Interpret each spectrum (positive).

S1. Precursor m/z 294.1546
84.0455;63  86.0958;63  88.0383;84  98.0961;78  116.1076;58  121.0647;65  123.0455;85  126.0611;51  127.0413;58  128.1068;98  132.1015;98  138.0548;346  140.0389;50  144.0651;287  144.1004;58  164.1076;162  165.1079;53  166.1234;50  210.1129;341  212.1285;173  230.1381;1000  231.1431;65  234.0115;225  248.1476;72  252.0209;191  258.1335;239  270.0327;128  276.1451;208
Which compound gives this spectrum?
Likely formula C12H23NO7 ([M+H]+, ion C12H24NO7+). RT 0.5 min.
Chance of each structure for C12H23NO7 [M+H]+: CC(C)CC(NC(C=O)C(O)C(O)C(O)CO)C(=O)O 0.42; CC(C)CC(NCC(=O)C(O)C(O)C(O)CO)C(=O)O 0.06; not listed 0.52
Assigned peaks: 276.1451 = C12H22NO6+ (loss of H2O); 258.1335 = C12H20NO5+ (loss of 2 H2O); 230.1381 = C11H20NO4+ (loss of CH2O2 + H2O); 212.1285 = C11H18NO3+ (loss of CH6O4); 210.1129 = C11H16NO3+ (loss of CH8O4); 166.1234 = C10H16NO+; 164.1076 = C10H14NO+; 144.0651 = C6H10NO3+; 138.0548 = C7H8NO2+; 132.1015 = C6H14NO2+; 128.1068 = C7H14NO+; 121.0647 = C8H9O+; 116.1076 = C6H14NO+; 98.0961 = C6H12N+; 88.0383 = C3H6NO2+; 86.0958 = C5H12N+

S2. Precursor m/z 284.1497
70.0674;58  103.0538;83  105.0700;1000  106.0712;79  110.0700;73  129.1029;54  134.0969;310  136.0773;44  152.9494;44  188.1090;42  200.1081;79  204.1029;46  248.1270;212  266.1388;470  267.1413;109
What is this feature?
Likely formula C14H21NO5 ([M+H]+, ion C14H22NO5+). RT 1.2 min.
Assigned peaks: 266.1388 = C14H20NO4+ (loss of H2O); 204.1029 = C12H14NO2+ (loss of C2H8O3); 134.0969 = C9H12N+; 105.0700 = C8H9+; 103.0538 = C8H7+

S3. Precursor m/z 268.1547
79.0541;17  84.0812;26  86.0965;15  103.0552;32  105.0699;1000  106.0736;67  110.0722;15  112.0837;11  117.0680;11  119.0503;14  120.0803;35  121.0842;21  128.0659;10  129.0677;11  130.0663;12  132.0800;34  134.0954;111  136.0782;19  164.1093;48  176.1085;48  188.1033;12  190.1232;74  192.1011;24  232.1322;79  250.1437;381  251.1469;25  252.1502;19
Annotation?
Likely formula C14H21NO4 ([M+H]+, ion C14H22NO4+). RT 2.7 min.
Assigned peaks: 250.1437 = C14H20NO3+ (loss of H2O); 232.1322 = C14H18NO2+ (loss of 2 H2O); 190.1232 = C12H16NO+ (loss of C2H6O3); 105.0699 = C8H9+

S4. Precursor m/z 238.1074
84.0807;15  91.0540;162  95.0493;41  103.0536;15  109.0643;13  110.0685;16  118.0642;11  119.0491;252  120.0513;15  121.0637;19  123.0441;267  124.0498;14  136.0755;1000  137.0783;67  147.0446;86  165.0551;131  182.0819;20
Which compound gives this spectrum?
Level 3: C12H15NO4 | [M+H]+ | CCC(=O)NC(Cc1ccc(O)cc1)C(=O)O or isomer. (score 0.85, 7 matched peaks). RT 2.8 min.
Assigned peaks: 182.0819 = C9H12NO3+ (loss of C3H4O); 165.0551 = C9H9O3+ (loss of C3H7NO); 147.0446 = C9H7O2+ (loss of C3H9NO2); 136.0755 = C8H10NO+; 123.0441 = C7H7O2+; 119.0491 = C8H7O+; 118.0642 = C8H8N+; 95.0493 = C6H7O+; 91.0540 = C7H7+

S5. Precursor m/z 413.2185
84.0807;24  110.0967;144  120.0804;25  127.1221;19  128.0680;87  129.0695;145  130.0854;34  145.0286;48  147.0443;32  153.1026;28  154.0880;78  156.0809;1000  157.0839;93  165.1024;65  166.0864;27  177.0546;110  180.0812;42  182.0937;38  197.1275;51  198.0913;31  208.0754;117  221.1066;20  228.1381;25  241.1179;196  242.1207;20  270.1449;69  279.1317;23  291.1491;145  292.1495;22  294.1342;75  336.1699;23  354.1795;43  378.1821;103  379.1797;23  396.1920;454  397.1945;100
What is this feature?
The ion is C22H29N4O4+. Likely class: Carboxylic acids and derivatives. RT 4.2 min.
Assigned peaks: 396.1920 = C22H26N3O4+ (loss of NH3); 378.1821 = C22H24N3O3+ (loss of H2O + NH3); 291.1491 = C19H19N2O+; 270.1449 = C12H20N3O4+; 241.1179 = C11H17N2O4+; 208.0754 = C14H10NO+; 197.1275 = C10H17N2O2+; 180.0812 = C13H10N+; 177.0546 = C10H9O3+; 165.1024 = C9H13N2O+; 156.0809 = C11H10N+; 145.0286 = C9H5O2+; 129.0695 = C10H9+; 110.0967 = C7H12N+

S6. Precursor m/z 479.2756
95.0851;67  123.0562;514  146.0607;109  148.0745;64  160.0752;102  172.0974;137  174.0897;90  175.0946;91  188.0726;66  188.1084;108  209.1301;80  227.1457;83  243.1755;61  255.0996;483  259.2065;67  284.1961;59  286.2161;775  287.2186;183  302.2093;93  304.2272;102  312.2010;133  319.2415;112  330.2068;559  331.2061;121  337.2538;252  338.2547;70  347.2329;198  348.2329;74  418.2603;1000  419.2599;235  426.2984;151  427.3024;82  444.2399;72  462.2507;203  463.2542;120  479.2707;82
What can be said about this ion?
The ion is C25H39N2O7+. RT 5.1 min.
Assigned peaks: 479.2707 = C25H39N2O7+ precursor; 418.2603 = C24H36NO5+ (loss of CH3NO2); 348.2329 = C24H30NO+; 347.2329 = C20H31N2O3+; 337.2538 = C24H33O+; 331.2061 = C24H27O+; 330.2068 = C20H28NO3+; 319.2415 = C24H31+; 312.2010 = C13H30NO7+; 304.2272 = C19H30NO2+; 286.2161 = C19H28NO+; 259.2065 = C18H27O+; 172.0974 = C8H14NO3+; 160.0752 = C10H10NO+; 146.0607 = C9H8NO+; 123.0562 = C6H7N2O+; 95.0851 = C7H11+

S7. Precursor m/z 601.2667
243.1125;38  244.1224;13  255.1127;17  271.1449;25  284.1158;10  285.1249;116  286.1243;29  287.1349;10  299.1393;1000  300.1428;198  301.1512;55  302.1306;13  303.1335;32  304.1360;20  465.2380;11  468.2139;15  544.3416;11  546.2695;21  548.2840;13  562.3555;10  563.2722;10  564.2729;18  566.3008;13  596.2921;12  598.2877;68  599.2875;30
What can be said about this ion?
Likely formula C33H36N4O7 ([M+H]+, ion C33H37N4O7+). Likely class: Tetrapyrroles and derivatives. RT 5.3 min.
Assigned peaks: 301.1512 = C12H21N4O5+; 299.1393 = C17H19N2O3+

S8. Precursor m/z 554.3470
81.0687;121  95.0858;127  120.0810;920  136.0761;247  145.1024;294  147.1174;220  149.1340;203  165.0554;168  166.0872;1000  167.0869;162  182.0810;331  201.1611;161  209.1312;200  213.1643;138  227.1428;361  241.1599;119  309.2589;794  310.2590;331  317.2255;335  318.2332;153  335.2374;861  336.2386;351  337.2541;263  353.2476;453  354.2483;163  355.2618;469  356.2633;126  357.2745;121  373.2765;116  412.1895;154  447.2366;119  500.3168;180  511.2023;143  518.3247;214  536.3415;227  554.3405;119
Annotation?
Likely formula C33H47NO6 ([M+H]+, ion C33H48NO6+). Likely class: Steroids and steroid derivatives. RT 5.5 min.
Assigned peaks: 500.3168 = C33H42NO3+ (loss of 3 H2O); 412.1895 = C24H28O6+•; 373.2765 = C27H35N+•; 353.2476 = C24H33O2+; 335.2374 = C24H31O+; 318.2332 = C24H30+•; 317.2255 = C24H29+; 227.1428 = C16H19O+; 213.1643 = C16H21+; 182.0810 = C9H12NO3+; 166.0872 = C9H12NO2+; 165.0554 = C9H9O3+; 147.1174 = C11H15+; 136.0761 = C8H10NO+; 120.0810 = C8H10N+; 95.0858 = C7H11+

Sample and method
Sample origin: Acinonyx jubatus
Mass spectrometer: maXis
Treatment: diet change to new meat diet
Method: C18 positive ESI maXis
Health: healthy
Material: feces
Time: DAY 1
Dataset: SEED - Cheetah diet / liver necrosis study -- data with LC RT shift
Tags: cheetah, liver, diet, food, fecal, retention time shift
